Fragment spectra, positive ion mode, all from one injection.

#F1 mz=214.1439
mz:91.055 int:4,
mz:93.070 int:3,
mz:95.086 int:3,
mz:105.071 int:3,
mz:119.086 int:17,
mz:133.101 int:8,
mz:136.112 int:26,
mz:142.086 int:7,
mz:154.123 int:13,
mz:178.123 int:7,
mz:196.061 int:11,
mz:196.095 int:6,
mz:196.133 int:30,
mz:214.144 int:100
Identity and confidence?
Composition C11H20NO3+; not identified further. RT = 140 s.
Annotated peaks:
  m/z 91.055 C7H7+
  m/z 93.070 C7H9+
  m/z 95.086 C7H11+
  m/z 105.071 C8H9+
  m/z 119.086 C9H11+ (C2H9NO3 lost)
  m/z 136.112 C9H14N+ (C2H6O3 lost)
  m/z 142.086 C7H12NO2+ (C4H8O lost)
  m/z 154.123 C9H16NO+ (C2H4O2 lost)
  m/z 178.123 C11H16NO+ (2 H2O lost)
  m/z 196.133 C11H18NO2+ (H2O lost)
  m/z 214.144 C11H20NO3+ (precursor)

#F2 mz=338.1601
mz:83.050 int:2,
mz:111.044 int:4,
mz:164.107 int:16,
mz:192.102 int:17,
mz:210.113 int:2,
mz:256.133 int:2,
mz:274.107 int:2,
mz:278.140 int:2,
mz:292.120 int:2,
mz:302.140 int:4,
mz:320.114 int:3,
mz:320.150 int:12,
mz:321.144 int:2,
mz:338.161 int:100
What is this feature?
Ion formula probably C17H24NO6+. RT = 191 s.
Annotated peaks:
  m/z 83.050 C5H7O+
  m/z 111.044 C6H7O2+
  m/z 164.107 C10H14NO+
  m/z 192.102 C11H14NO2+
  m/z 210.113 C11H16NO3+
  m/z 256.133 C16H18NO2+ (CH6O4 lost)
  m/z 278.140 C15H20NO4+ (C2H4O2 lost)
  m/z 292.120 C15H18NO5+ (C2H6O lost)
  m/z 302.140 C17H20NO4+ (2 H2O lost)
  m/z 320.150 C17H22NO5+ (H2O lost)
  m/z 338.161 C17H24NO6+ (precursor)

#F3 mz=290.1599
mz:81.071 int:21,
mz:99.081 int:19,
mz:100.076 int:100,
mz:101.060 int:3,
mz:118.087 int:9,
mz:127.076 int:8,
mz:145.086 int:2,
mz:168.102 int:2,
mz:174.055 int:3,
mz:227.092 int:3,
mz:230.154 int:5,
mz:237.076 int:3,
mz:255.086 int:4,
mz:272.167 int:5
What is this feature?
Ion C13H24NO6+, likely [M+H]+ of C13H23NO6; structure open. Likely class: Carboxylic acids and derivatives. RT = 194 s.
Annotated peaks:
  m/z 81.071 C6H9+
  m/z 99.081 C6H11O+
  m/z 100.076 C5H10NO+
  m/z 118.087 C5H12NO2+
  m/z 127.076 C7H11O2+

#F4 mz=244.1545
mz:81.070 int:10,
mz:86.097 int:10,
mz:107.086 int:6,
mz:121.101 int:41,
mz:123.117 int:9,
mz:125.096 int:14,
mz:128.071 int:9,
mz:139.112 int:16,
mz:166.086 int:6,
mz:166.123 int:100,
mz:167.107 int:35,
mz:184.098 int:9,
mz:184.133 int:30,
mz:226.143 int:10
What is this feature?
Composition C12H22NO4+; not identified further. RT = 200 s.
Annotated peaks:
  m/z 81.070 C6H9+
  m/z 86.097 C5H12N+
  m/z 107.086 C8H11+
  m/z 121.101 C9H13+
  m/z 123.117 C9H15+
  m/z 125.096 C8H13O+
  m/z 128.071 C6H10NO2+
  m/z 139.112 C9H15O+
  m/z 166.086 C9H12NO2+ (C3H10O2 lost)
  m/z 166.123 C10H16NO+ (C2H6O3 lost)
  m/z 167.107 C10H15O2+ (C2H7NO2 lost)
  m/z 184.098 C9H14NO3+ (C3H8O lost)
  m/z 184.133 C10H18NO2+ (C2H4O2 lost)

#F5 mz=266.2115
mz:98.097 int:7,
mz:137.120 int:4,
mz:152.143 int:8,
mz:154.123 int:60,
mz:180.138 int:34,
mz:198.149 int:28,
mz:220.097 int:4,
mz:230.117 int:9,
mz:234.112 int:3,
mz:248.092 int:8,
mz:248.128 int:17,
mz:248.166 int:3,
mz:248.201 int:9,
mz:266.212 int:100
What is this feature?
Composition C16H28NO2+; not identified further. RT = 215 s.
Annotated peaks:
  m/z 98.097 C6H12N+
  m/z 152.143 C10H18N+
  m/z 154.123 C9H16NO+
  m/z 180.138 C11H18NO+ (C5H10O lost)
  m/z 198.149 C11H20NO2+ (C5H8 lost)
  m/z 266.212 C16H28NO2+ (precursor)

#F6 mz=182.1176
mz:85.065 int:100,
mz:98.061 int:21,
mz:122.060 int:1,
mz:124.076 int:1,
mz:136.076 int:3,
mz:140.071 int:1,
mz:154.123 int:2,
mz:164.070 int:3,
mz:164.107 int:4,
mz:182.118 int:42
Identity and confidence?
Ion C10H16NO2+, likely [M+H]+ of C10H15NO2; structure open. RT = 218 s.
Annotated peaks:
  m/z 85.065 C5H9O+ (C5H7NO lost)
  m/z 98.061 C5H8NO+ (C5H8O lost)
  m/z 182.118 C10H16NO2+ (precursor)

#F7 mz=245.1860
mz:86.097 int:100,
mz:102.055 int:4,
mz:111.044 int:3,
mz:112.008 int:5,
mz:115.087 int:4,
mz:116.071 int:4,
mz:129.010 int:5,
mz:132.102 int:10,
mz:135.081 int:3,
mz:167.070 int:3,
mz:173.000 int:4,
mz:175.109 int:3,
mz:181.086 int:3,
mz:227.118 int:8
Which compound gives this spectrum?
Ion C12H25N2O3+, likely [M+H]+ of C12H24N2O3; structure open. Likely class: Carboxylic acids and derivatives. RT = 220 s.
Annotated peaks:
  m/z 86.097 C5H12N+
  m/z 102.055 C4H8NO2+
  m/z 132.102 C6H14NO2+

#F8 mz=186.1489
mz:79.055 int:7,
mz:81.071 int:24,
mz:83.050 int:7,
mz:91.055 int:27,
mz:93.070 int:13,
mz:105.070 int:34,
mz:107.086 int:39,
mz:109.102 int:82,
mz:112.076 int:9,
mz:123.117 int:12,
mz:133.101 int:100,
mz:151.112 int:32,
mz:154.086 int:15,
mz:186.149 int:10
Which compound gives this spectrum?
Composition C10H20NO2+; not identified further. RT = 226 s.
Annotated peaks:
  m/z 79.055 C6H7+
  m/z 81.071 C6H9+
  m/z 83.050 C5H7O+
  m/z 91.055 C7H7+ (C3H13NO2 lost)
  m/z 93.070 C7H9+ (C3H11NO2 lost)
  m/z 105.070 C8H9+ (C2H11NO2 lost)
  m/z 107.086 C8H11+ (C2H9NO2 lost)
  m/z 109.102 C8H13+ (C2H7NO2 lost)
  m/z 123.117 C9H15+ (CH5NO2 lost)
  m/z 151.112 C10H15O+ (H2O + NH3 lost)
  m/z 186.149 C10H20NO2+ (precursor)

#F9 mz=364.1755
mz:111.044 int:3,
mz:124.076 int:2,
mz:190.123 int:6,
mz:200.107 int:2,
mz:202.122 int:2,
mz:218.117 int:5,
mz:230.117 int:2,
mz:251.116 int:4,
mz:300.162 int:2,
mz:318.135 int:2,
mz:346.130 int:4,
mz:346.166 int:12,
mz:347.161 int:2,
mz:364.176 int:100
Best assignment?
Composition C19H26NO6+; not identified further. RT = 231 s.
Annotated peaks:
  m/z 111.044 C6H7O2+
  m/z 124.076 C7H10NO+
  m/z 190.123 C12H16NO+
  m/z 200.107 C13H14NO+
  m/z 202.122 C13H16NO+
  m/z 218.117 C13H16NO2+
  m/z 251.116 C13H17NO4+•
  m/z 318.135 C17H20NO5+ (C2H6O lost)
  m/z 346.166 C19H24NO5+ (H2O lost)
  m/z 364.176 C19H26NO6+ (precursor)

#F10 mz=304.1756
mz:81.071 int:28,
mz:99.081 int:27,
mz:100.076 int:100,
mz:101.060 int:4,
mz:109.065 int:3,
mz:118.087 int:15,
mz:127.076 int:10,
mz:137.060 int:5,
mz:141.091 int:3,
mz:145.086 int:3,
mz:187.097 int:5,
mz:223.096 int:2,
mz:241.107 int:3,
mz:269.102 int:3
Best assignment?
Composition C14H26NO6+; not identified further. RT = 245 s.
Annotated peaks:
  m/z 81.071 C6H9+
  m/z 99.081 C6H11O+
  m/z 100.076 C5H10NO+
  m/z 101.060 C5H9O2+
  m/z 118.087 C5H12NO2+
  m/z 127.076 C7H11O2+
  m/z 137.060 C8H9O2+
  m/z 187.097 C9H15O4+

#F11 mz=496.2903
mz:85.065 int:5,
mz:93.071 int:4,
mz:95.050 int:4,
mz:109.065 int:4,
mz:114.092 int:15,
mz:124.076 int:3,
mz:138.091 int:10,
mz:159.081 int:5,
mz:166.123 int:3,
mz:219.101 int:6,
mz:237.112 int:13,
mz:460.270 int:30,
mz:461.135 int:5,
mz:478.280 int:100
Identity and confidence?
Composition C26H42NO8+; not identified further. RT = 266 s.
Annotated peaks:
  m/z 85.065 C5H9O+
  m/z 114.092 C6H12NO+
  m/z 138.091 C8H12NO+
  m/z 159.081 C11H11O+
  m/z 460.270 C26H38NO6+ (2 H2O lost)
  m/z 478.280 C26H40NO7+ (H2O lost)

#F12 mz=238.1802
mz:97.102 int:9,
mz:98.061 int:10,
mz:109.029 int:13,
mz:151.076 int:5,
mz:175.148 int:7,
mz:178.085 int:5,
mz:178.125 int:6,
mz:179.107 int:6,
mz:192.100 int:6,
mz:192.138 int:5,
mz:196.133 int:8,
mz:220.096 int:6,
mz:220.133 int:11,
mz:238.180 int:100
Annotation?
Composition C14H24NO2+; not identified further. RT = 303 s.
Annotated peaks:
  m/z 97.102 C7H13+
  m/z 98.061 C5H8NO+
  m/z 109.029 C6H5O2+
  m/z 151.076 C9H11O2+ (C5H13N lost)
  m/z 175.148 C13H19+ (CH5NO2 lost)
  m/z 179.107 C11H15O2+ (C3H9N lost)
  m/z 192.138 C12H18NO+ (C2H6O lost)
  m/z 196.133 C11H18NO2+ (C3H6 lost)
  m/z 238.180 C14H24NO2+ (precursor)

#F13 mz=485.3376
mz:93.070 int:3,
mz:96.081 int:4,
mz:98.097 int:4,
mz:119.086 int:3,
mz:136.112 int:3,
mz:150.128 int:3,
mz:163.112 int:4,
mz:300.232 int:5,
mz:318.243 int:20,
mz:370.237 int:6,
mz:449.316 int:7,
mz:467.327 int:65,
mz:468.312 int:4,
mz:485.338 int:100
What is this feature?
Composition C29H45N2O4+; not identified further. RT = 306 s.
Annotated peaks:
  m/z 93.070 C7H9+
  m/z 96.081 C6H10N+
  m/z 98.097 C6H12N+
  m/z 119.086 C9H11+
  m/z 136.112 C9H14N+
  m/z 150.128 C10H16N+
  m/z 163.112 C11H15O+
  m/z 300.232 C20H30NO+
  m/z 318.243 C20H32NO2+
  m/z 467.327 C29H43N2O3+ (H2O lost)
  m/z 468.312 C29H42NO4+ (NH3 lost)
  m/z 485.338 C29H45N2O4+ (precursor)

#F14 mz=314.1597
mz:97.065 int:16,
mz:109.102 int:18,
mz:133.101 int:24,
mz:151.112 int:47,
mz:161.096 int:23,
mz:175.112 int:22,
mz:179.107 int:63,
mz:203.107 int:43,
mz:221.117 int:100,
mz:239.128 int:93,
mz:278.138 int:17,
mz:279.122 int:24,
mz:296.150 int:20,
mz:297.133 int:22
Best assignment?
Composition C15H24NO6+; not identified further. RT = 307 s.
Annotated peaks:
  m/z 97.065 C6H9O+
  m/z 109.102 C8H13+
  m/z 151.112 C10H15O+
  m/z 161.096 C11H13O+
  m/z 175.112 C12H15O+
  m/z 179.107 C11H15O2+
  m/z 203.107 C13H15O2+
  m/z 221.117 C13H17O3+ (C2H7NO3 lost)
  m/z 239.128 C13H19O4+ (C2H5NO2 lost)
  m/z 296.150 C15H22NO5+ (H2O lost)

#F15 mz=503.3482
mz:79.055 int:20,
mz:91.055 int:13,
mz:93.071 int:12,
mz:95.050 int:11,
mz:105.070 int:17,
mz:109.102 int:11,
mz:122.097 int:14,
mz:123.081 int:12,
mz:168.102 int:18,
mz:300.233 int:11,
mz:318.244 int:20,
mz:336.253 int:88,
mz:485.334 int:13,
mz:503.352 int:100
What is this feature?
Composition C29H47N2O5+; not identified further. RT = 309 s.
Annotated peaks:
  m/z 79.055 C6H7+
  m/z 91.055 C7H7+
  m/z 93.071 C7H9+
  m/z 95.050 C6H7O+
  m/z 105.070 C8H9+
  m/z 109.102 C8H13+
  m/z 122.097 C8H12N+
  m/z 123.081 C8H11O+
  m/z 168.102 C9H14NO2+
  m/z 300.233 C20H30NO+
  m/z 318.244 C20H32NO2+
  m/z 336.253 C20H34NO3+
  m/z 503.352 C29H47N2O5+ (precursor)

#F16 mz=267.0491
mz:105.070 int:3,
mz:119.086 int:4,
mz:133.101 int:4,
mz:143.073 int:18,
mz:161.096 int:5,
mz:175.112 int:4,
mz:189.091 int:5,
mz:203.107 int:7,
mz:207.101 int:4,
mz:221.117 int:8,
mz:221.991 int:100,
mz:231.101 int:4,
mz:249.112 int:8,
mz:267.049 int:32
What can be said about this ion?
Ion C12H16BrN2+, likely [M+H]+ of C12H15BrN2; structure open. Likely class: Indoles and derivatives. RT = 318 s.
Annotated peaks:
  m/z 119.086 C9H11+
  m/z 143.073 C10H9N+•
  m/z 221.991 C10H9BrN+ (C2H7N lost)
  m/z 267.049 C12H16BrN2+ (precursor)

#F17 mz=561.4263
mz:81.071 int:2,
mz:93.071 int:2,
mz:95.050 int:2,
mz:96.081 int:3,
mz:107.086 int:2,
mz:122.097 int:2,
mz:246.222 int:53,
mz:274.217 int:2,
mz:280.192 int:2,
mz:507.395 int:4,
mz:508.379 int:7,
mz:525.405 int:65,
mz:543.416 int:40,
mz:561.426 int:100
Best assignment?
Ion C33H57N2O5+, likely [M+H]+ of C33H56N2O5; structure open. RT = 319 s.
Annotated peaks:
  m/z 96.081 C6H10N+
  m/z 246.222 C17H28N+
  m/z 507.395 C33H51N2O2+ (3 H2O lost)
  m/z 508.379 C33H50NO3+ (2 H2O + NH3 lost)
  m/z 525.405 C33H53N2O3+ (2 H2O lost)
  m/z 543.416 C33H55N2O4+ (H2O lost)
  m/z 561.426 C33H57N2O5+ (precursor)

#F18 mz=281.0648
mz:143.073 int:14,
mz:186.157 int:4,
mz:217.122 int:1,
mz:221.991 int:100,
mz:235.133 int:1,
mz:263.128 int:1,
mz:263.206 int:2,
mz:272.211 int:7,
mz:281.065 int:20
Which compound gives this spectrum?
Composition C13H18BrN2+; not identified further. RT = 323 s.
Annotated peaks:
  m/z 143.073 C10H9N+•
  m/z 221.991 C10H9BrN+ (C3H9N lost)
  m/z 281.065 C13H18BrN2+ (precursor)
Structure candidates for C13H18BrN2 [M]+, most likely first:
  2-(5-bromo-1H-indol-3-yl)ethyl-trimethylazanium, C[N+](C)(C)CCc1c[nH]c2ccc(Br)cc12: 7%
  C[N+](C)(C)CCc1c[nH]c2cc(Br)ccc12 (in silico): 6%
  not listed: 87%

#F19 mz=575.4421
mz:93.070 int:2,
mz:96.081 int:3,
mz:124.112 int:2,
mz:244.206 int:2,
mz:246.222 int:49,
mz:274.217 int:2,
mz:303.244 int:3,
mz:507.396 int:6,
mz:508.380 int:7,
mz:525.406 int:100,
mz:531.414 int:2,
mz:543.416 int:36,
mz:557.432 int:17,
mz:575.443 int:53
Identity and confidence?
Composition C34H59N2O5+; not identified further. RT = 337 s.
Annotated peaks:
  m/z 246.222 C17H28N+
  m/z 507.396 C33H51N2O2+ (CH8O3 lost)
  m/z 508.380 C33H50NO3+ (CH9NO2 lost)
  m/z 525.406 C33H53N2O3+ (CH6O2 lost)
  m/z 543.416 C33H55N2O4+ (CH4O lost)
  m/z 557.432 C34H57N2O4+ (H2O lost)
  m/z 575.443 C34H59N2O5+ (precursor)

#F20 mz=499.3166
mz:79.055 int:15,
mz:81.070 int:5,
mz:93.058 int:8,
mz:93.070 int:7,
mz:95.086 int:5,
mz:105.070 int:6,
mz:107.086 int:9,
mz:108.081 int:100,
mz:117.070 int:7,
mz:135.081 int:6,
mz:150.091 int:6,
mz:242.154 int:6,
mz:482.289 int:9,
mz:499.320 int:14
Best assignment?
Composition C29H43N2O5+; not identified further. RT = 337 s.
Annotated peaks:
  m/z 79.055 C6H7+
  m/z 81.070 C6H9+
  m/z 93.070 C7H9+
  m/z 95.086 C7H11+
  m/z 105.070 C8H9+
  m/z 107.086 C8H11+
  m/z 108.081 C7H10N+
  m/z 117.070 C9H9+
  m/z 135.081 C9H11O+
  m/z 150.091 C9H12NO+
  m/z 242.154 C16H20NO+
  m/z 499.320 C29H43N2O5+ (precursor)

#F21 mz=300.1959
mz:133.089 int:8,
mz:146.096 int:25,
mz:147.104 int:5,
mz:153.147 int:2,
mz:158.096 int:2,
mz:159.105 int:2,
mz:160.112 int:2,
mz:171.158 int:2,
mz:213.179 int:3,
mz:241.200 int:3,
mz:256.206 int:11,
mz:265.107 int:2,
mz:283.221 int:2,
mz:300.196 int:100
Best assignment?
Composition C19H26NO2+; not identified further. RT = 338 s.
Annotated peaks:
  m/z 146.096 C10H12N+
  m/z 147.104 C10H13N+•
  m/z 158.096 C11H12N+
  m/z 160.112 C11H14N+
  m/z 256.206 C18H26N+ (CO2 lost)
  m/z 300.196 C19H26NO2+ (precursor)

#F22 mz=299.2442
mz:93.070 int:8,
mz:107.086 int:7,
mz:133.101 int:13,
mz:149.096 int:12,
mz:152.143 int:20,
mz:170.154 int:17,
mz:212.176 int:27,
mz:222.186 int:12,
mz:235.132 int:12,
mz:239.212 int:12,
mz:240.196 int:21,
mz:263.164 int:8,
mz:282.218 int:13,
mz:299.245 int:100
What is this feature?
C15H31N4O2+ fits the precursor and fragments; [M+H]+ of C15H30N4O2. Structure not assigned. RT = 340 s.
Annotated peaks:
  m/z 93.070 C7H9+
  m/z 107.086 C8H11+
  m/z 149.096 C10H13O+
  m/z 152.143 C10H18N+
  m/z 170.154 C10H20NO+
  m/z 212.176 C11H22N3O+ (C4H9NO lost)
  m/z 222.186 C14H24NO+ (CH7N3O lost)
  m/z 239.212 C14H27N2O+ (CH4N2O lost)
  m/z 240.196 C14H26NO2+ (CH5N3 lost)
  m/z 299.245 C15H31N4O2+ (precursor)

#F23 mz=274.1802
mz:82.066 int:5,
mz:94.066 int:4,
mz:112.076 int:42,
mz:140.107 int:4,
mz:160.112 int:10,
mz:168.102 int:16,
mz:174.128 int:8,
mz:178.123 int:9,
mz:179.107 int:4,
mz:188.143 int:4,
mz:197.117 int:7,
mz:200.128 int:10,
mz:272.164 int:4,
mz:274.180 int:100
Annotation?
Composition C17H24NO2+; not identified further. RT = 352 s.
Annotated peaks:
  m/z 82.066 C5H8N+
  m/z 94.066 C6H8N+
  m/z 112.076 C6H10NO+
  m/z 140.107 C8H14NO+
  m/z 160.112 C11H14N+
  m/z 168.102 C9H14NO2+
  m/z 174.128 C12H16N+
  m/z 178.123 C11H16NO+ (C6H8O lost)
  m/z 179.107 C11H15O2+ (C6H9N lost)
  m/z 188.143 C13H18N+ (C4H6O2 lost)
  m/z 274.180 C17H24NO2+ (precursor)

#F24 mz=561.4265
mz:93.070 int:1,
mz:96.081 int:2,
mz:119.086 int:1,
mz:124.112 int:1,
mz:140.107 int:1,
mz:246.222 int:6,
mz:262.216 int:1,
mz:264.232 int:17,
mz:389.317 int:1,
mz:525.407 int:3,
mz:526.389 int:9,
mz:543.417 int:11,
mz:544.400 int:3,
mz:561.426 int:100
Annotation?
Composition C33H57N2O5+; not identified further. RT = 357 s.
Annotated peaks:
  m/z 93.070 C7H9+
  m/z 96.081 C6H10N+
  m/z 119.086 C9H11+
  m/z 124.112 C8H14N+
  m/z 140.107 C8H14NO+
  m/z 246.222 C17H28N+
  m/z 264.232 C17H30NO+
  m/z 389.317 C24H41N2O2+
  m/z 525.407 C33H53N2O3+ (2 H2O lost)
  m/z 543.417 C33H55N2O4+ (H2O lost)
  m/z 561.426 C33H57N2O5+ (precursor)

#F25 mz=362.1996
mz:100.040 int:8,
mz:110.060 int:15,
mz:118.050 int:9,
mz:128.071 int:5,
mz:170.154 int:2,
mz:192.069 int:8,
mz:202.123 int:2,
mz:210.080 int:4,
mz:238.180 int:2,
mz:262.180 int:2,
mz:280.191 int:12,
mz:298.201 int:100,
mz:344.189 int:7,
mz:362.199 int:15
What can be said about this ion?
Formula C17H31NO5S ([M+H]+), rings plus double bonds: 3. No structure assigned. RT = 370 s.
Annotated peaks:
  m/z 100.040 C4H6NO2+
  m/z 110.060 C6H8NO+
  m/z 118.050 C4H8NO3+
  m/z 128.071 C6H10NO2+
  m/z 192.069 C7H14NO3S+
  m/z 210.080 C7H16NO4S+
  m/z 280.191 C16H26NO3+ (CH6O2S lost)
  m/z 298.201 C16H28NO4+ (CH4OS lost)
  m/z 362.199 C17H32NO5S+ (precursor)

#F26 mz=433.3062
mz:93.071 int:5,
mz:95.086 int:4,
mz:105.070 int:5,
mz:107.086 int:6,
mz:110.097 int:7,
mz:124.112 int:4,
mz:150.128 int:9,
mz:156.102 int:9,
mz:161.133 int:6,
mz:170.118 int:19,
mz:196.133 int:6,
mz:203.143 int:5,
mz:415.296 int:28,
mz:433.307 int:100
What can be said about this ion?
Composition C25H41N2O4+; not identified further. RT = 377 s.
Annotated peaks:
  m/z 93.071 C7H9+
  m/z 95.086 C7H11+
  m/z 105.070 C8H9+
  m/z 107.086 C8H11+
  m/z 110.097 C7H12N+
  m/z 124.112 C8H14N+
  m/z 150.128 C10H16N+
  m/z 156.102 C8H14NO2+
  m/z 161.133 C12H17+
  m/z 170.118 C9H16NO2+
  m/z 196.133 C11H18NO2+
  m/z 203.143 C14H19O+
  m/z 415.296 C25H39N2O3+ (H2O lost)
  m/z 433.307 C25H41N2O4+ (precursor)

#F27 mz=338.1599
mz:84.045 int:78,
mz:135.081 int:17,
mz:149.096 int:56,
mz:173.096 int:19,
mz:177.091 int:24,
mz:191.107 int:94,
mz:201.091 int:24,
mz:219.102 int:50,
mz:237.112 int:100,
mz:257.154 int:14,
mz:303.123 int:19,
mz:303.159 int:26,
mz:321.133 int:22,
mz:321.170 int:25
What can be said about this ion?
Composition C17H24NO6+; not identified further. RT = 380 s.
Annotated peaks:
  m/z 84.045 C4H6NO+
  m/z 135.081 C9H11O+
  m/z 149.096 C10H13O+
  m/z 173.096 C12H13O+
  m/z 177.091 C11H13O2+
  m/z 191.107 C12H15O2+
  m/z 201.091 C13H13O2+
  m/z 219.102 C13H15O3+
  m/z 237.112 C13H17O4+

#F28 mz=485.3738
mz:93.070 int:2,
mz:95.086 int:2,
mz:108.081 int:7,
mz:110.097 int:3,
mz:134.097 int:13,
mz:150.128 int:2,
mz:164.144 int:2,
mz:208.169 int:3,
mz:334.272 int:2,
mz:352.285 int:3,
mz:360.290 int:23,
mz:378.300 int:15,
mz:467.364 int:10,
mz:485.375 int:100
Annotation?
Ion C30H49N2O3+, likely [M+H]+ of C30H48N2O3; structure open. RT = 407 s.
Annotated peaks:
  m/z 93.070 C7H9+
  m/z 95.086 C7H11+
  m/z 108.081 C7H10N+
  m/z 110.097 C7H12N+
  m/z 134.097 C9H12N+
  m/z 150.128 C10H16N+
  m/z 164.144 C11H18N+
  m/z 352.285 C21H38NO3+
  m/z 360.290 C23H38NO2+
  m/z 378.300 C23H40NO3+
  m/z 467.364 C30H47N2O2+ (H2O lost)
  m/z 485.375 C30H49N2O3+ (precursor)

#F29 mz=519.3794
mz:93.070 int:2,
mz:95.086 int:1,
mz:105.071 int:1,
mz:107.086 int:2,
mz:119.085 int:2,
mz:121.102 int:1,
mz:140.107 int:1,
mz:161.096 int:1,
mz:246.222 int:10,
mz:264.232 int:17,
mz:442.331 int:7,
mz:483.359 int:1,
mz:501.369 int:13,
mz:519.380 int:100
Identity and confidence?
Composition C30H51N2O5+; not identified further. RT = 414 s.
Annotated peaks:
  m/z 93.070 C7H9+
  m/z 95.086 C7H11+
  m/z 105.071 C8H9+
  m/z 107.086 C8H11+
  m/z 119.085 C9H11+
  m/z 121.102 C9H13+
  m/z 140.107 C8H14NO+
  m/z 161.096 C11H13O+
  m/z 246.222 C17H28N+
  m/z 264.232 C17H30NO+
  m/z 483.359 C30H47N2O3+ (2 H2O lost)
  m/z 501.369 C30H49N2O4+ (H2O lost)
  m/z 519.380 C30H51N2O5+ (precursor)

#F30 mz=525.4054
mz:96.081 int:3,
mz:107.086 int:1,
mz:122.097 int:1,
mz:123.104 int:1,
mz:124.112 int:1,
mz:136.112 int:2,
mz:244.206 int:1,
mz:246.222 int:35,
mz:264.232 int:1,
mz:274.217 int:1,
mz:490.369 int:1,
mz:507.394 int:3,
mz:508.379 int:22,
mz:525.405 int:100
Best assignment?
Composition C33H53N2O3+; not identified further. RT = 419 s.
Annotated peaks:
  m/z 96.081 C6H10N+
  m/z 136.112 C9H14N+
  m/z 246.222 C17H28N+
  m/z 508.379 C33H50NO3+ (NH3 lost)
  m/z 525.405 C33H53N2O3+ (precursor)

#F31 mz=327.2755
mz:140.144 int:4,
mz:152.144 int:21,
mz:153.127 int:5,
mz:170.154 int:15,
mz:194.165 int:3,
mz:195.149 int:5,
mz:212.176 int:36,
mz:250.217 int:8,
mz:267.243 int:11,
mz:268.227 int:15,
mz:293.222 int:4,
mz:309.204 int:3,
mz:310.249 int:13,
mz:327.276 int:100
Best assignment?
Ion C17H35N4O2+, likely [M+H]+ of C17H34N4O2; structure open. RT = 425 s.
Annotated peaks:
  m/z 140.144 C9H18N+
  m/z 152.144 C10H18N+
  m/z 153.127 C10H17O+
  m/z 170.154 C10H20NO+
  m/z 194.165 C11H20N3+
  m/z 195.149 C11H19N2O+
  m/z 212.176 C11H22N3O+
  m/z 250.217 C16H28NO+ (CH7N3O lost)
  m/z 267.243 C16H31N2O+ (CH4N2O lost)
  m/z 327.276 C17H35N4O2+ (precursor)

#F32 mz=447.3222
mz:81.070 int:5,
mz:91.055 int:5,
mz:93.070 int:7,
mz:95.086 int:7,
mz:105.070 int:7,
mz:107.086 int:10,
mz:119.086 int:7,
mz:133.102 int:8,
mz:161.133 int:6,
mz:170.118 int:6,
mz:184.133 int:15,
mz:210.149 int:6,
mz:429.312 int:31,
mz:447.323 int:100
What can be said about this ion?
Composition C26H43N2O4+; not identified further. RT = 445 s.
Annotated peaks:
  m/z 81.070 C6H9+
  m/z 91.055 C7H7+
  m/z 93.070 C7H9+
  m/z 95.086 C7H11+
  m/z 105.070 C8H9+
  m/z 107.086 C8H11+
  m/z 119.086 C9H11+
  m/z 161.133 C12H17+
  m/z 170.118 C9H16NO2+
  m/z 184.133 C10H18NO2+
  m/z 210.149 C12H20NO2+
  m/z 429.312 C26H41N2O3+ (H2O lost)
  m/z 447.323 C26H43N2O4+ (precursor)

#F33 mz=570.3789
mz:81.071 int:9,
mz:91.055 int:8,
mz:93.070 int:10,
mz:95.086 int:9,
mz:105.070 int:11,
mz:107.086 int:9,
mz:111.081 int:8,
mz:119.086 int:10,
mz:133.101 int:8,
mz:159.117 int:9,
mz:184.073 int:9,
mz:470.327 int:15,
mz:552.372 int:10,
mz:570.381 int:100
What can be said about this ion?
Formula only (level 4): ion C34H52NO6+; adduct uncertain. RT = 451 s.
Annotated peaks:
  m/z 81.071 C6H9+
  m/z 91.055 C7H7+
  m/z 93.070 C7H9+
  m/z 95.086 C7H11+
  m/z 105.070 C8H9+
  m/z 107.086 C8H11+
  m/z 111.081 C7H11O+
  m/z 119.086 C9H11+
  m/z 159.117 C12H15+
  m/z 184.073 C9H12O4+•
  m/z 470.327 C29H44NO4+
  m/z 552.372 C34H50NO5+ (H2O lost)
  m/z 570.381 C34H52NO6+ (precursor)

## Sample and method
Source given for the study: environmental samples
MS platform: Q Exactive
Preparation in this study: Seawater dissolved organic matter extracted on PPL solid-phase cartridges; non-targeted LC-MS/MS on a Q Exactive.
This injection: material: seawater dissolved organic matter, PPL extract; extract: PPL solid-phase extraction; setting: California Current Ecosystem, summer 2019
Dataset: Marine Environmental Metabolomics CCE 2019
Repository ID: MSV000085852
